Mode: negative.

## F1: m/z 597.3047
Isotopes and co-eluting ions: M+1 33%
78.959 15 O3P-
152.995 18 C3H6O5P-
201.072 26
202.079 97
203.087 100
241.012 11 C6H10O8P-
281.249 24 C18H33O2-
597.305 41 C27H50O12P- (precursor)
Annotation: lysophosphatidylinositol; LPI 18:1; C27H51O12P; [M-H]-. RT 0.9 min. CE 40.

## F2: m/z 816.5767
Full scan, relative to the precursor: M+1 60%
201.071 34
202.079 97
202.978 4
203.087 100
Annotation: [M+CH3COO]- of PC 34:2, C42H80NO8P. Confidence 0.96. RT 0.9 min. CE 40.

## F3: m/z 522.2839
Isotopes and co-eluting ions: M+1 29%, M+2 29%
78.959 24 O3P-
152.996 45 C3H6O5P-
201.071 32
202.079 100
203.086 94
435.252 15 C21H40O7P- (C3H5NO2 lost)
Annotation: [M-H]- of LPS 18:1, C24H46NO9P. Confidence 0.93. RT 0.9 min. CE 40.

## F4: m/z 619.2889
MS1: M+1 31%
78.959 13 O3P-
152.996 16 C3H6O5P-
201.072 30
202.079 100
203.087 100
241.013 10 C6H10O8P-
303.234 11
315.048 6 C9H16O10P-
619.290 39 C29H48O12P- (precursor)
Annotation: Lipid: LPI 20:4 (C29H49O12P, [M-H]-). RT 0.9 min. CE 40.

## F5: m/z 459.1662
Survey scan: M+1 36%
135.046 7 C8H7O2-
179.036 4 C9H7O4-
201.072 31
202.079 100
203.087 97
Annotation: Best formula C24H28O9 as [M-H]-; not identified further. RT 0.9 min. CE 40.

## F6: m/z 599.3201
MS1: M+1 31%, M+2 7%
78.959 29 O3P-
96.970 8 H2O4P-
152.996 45 C3H6O5P-
201.072 25
202.079 68
203.087 73
241.012 23 C6H10O8P-
283.265 60 C18H35O2-
315.049 9 C9H16O10P-
419.254 3
599.320 100 C27H52O12P- (precursor)
Annotation: LPI 18:0, C27H53O12P, [M-H]-; lysophosphatidylinositol by its class-specific fragments. Branching and the place of the chain on the backbone are not determined. RT 0.9 min. CE 40.

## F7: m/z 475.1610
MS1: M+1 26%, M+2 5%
135.045 15 C8H7O2-
179.036 20 C9H7O4-
201.071 31
202.079 97
203.087 100
Annotation: Level 4: C24H28O10 | [M-H]-. RT 1.0 min. CE 40.

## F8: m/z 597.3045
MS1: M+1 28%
78.959 18 O3P-
152.995 28 C3H6O5P-
201.071 32
202.079 91
203.087 100
241.012 12 C6H10O8P-
281.249 30 C18H33O2-
315.051 5
597.305 54 C27H50O12P- (precursor)
Annotation: Level 3: LPI 18:1 | C27H51O12P | [M-H]-. RT 1.0 min. CE 40.

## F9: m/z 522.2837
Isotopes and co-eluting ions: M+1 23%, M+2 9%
78.959 25 O3P-
152.996 61 C3H6O5P-
201.071 31
202.079 97
203.087 100
435.253 23
Annotation: [M-H]- of LPS 18:1, C24H46NO9P. Confidence 0.93. RT 1.0 min. CE 40.

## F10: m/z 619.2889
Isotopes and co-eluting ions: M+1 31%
78.959 15 O3P-
152.996 26 C3H6O5P-
201.073 33
202.079 94
203.087 100
241.013 11 C6H10O8P-
303.234 12
315.050 6
619.288 42 C29H48O12P- (precursor)
Annotation: Lipid: LPI 20:4 (C29H49O12P, [M-H]-). RT 1.0 min. CE 40.

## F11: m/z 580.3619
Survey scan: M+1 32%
201.071 22
202.079 81
203.087 100
203.110 6
281.249 13 C18H33O2-
506.326 11 C25H49NO7P- (C3H6O2 lost)
Annotation: Ion formula C28H55NO9P-; adduct and structure open. Likely class: Glycerophospholipids. Confidence 0.99. RT 1.0 min. CE 40.

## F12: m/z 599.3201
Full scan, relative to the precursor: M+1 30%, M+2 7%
78.959 34 O3P-
96.970 7 H2O4P-
152.996 38 C3H6O5P-
201.072 22
202.079 63
203.087 60
241.012 23 C6H10O8P-
283.264 57 C18H35O2-
315.049 6 C9H16O10P-
419.260 5
599.320 100 C27H52O12P- (precursor)
Annotation: LPI 18:0, C27H53O12P, [M-H]-; lysophosphatidylinositol by its class-specific fragments. RT 1.0 min. CE 40.

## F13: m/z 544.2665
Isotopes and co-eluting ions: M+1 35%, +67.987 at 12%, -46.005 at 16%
78.959 5 O3P-
152.996 7
201.072 27
202.079 100
203.087 81
Annotation: Ion formula C24H44NNaO9P-; adduct and structure open. Another ion of the same compound would help confirm this. Confidence 0.91. RT 1.0 min. CE 40.

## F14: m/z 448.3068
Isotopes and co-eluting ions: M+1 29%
74.025 11 C2H4NO2-
201.071 31
202.079 96
203.087 100
375.031 5
448.307 19 C26H42NO5- (precursor)
Annotation: Formula only (level 4): C26H43NO5, [M-H]-. RT 1.1 min. CE 40.

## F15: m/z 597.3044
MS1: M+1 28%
78.959 20 O3P-
96.970 6 H2O4P-
152.996 31 C3H6O5P-
201.071 35
202.056 7
202.079 94
203.087 100
241.013 13 C6H10O8P-
271.076 4
281.249 39 C18H33O2-
315.051 5
375.030 20
391.005 6
597.304 57 C27H50O12P- (precursor)
Annotation: lysophosphatidylinositol; LPI 18:1; C27H51O12P; [M-H]-. RT 1.1 min. CE 40.

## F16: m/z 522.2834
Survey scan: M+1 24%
78.959 27 O3P-
96.970 5 H2O4P-
152.996 67 C3H6O5P-
201.071 31
202.079 94
203.087 100
435.249 24
522.282 4 C24H45NO9P- (precursor)
Annotation: [M-H]- of LPS 18:1, C24H46NO9P. Confidence 0.93. RT 1.1 min. CE 40.

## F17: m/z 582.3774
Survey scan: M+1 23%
59.014 5 C2H3O2-
201.072 29
202.079 95
203.052 4
203.087 100
283.265 12 C18H35O2-
375.032 5
376.034 9
508.342 11 C25H51NO7P- (C3H6O2 lost)
Annotation: Ion formula C28H57NO9P-; adduct and structure open. Confidence 0.90. RT 1.1 min. CE 40.

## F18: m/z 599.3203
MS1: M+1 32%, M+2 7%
78.959 33 O3P-
96.970 11 H2O4P-
152.996 41 C3H6O5P-
201.071 18
202.079 52
203.087 47
241.012 24 C6H10O8P-
283.264 62 C18H35O2-
315.047 8
419.259 3
599.320 100 C27H52O12P- (precursor)
Annotation: Lipid: LPI 18:0 (C27H53O12P, [M-H]-). Branching and the place of the chain on the backbone are not determined. RT 1.2 min. CE 40.

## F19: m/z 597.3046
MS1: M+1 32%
78.959 32 O3P-
96.970 9 H2O4P-
152.996 41 C3H6O5P-
201.072 34
202.079 95
203.087 100
241.011 22
281.249 49 C18H33O2-
315.050 6 C9H16O10P-
597.305 90 C27H50O12P- (precursor)
Annotation: Fragments are those of a lysophosphatidylinositol. Mass fits LPI 18:1, C27H51O12P, as [M-H]-. Double-bond position and branching are not determined. RT 1.2 min. CE 40.

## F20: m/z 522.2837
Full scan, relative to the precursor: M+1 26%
78.959 35 O3P-
96.969 5 H2O4P-
152.996 82 C3H6O5P-
201.072 27
202.079 95
203.087 100
435.252 29 C21H40O7P- (C3H5NO2 lost)
Annotation: [M-H]- of LPS 18:1, C24H46NO9P. Confidence 0.93. RT 1.2 min. CE 40.

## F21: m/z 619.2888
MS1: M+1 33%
78.959 21 O3P-
96.970 7 H2O4P-
152.996 38 C3H6O5P-
201.072 37
202.079 100
202.103 4
203.087 94
241.012 17 C6H10O8P-
303.235 15
315.049 6 C9H16O10P-
619.292 72 C29H48O12P- (precursor)
Annotation: Level 3: LPI 20:4 | C29H49O12P | [M-H]-. RT 1.2 min. CE 40.

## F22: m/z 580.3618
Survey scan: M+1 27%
78.959 4 O3P-
201.072 38
202.079 98
203.087 100
281.250 7 C18H33O2-
506.323 4
Annotation: Ion formula C28H55NO9P-; adduct and structure open. Confidence 0.99. RT 1.2 min. CE 40.

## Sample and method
MS platform: Thermo Orbitrap Exploris 120
This injection: run type: pooled QC; material: Colon; chromatography: HILIC; Atlantis Premier BEH Z-HILIC Column (2.1 × 100 mm, 1.7 μm)
Title: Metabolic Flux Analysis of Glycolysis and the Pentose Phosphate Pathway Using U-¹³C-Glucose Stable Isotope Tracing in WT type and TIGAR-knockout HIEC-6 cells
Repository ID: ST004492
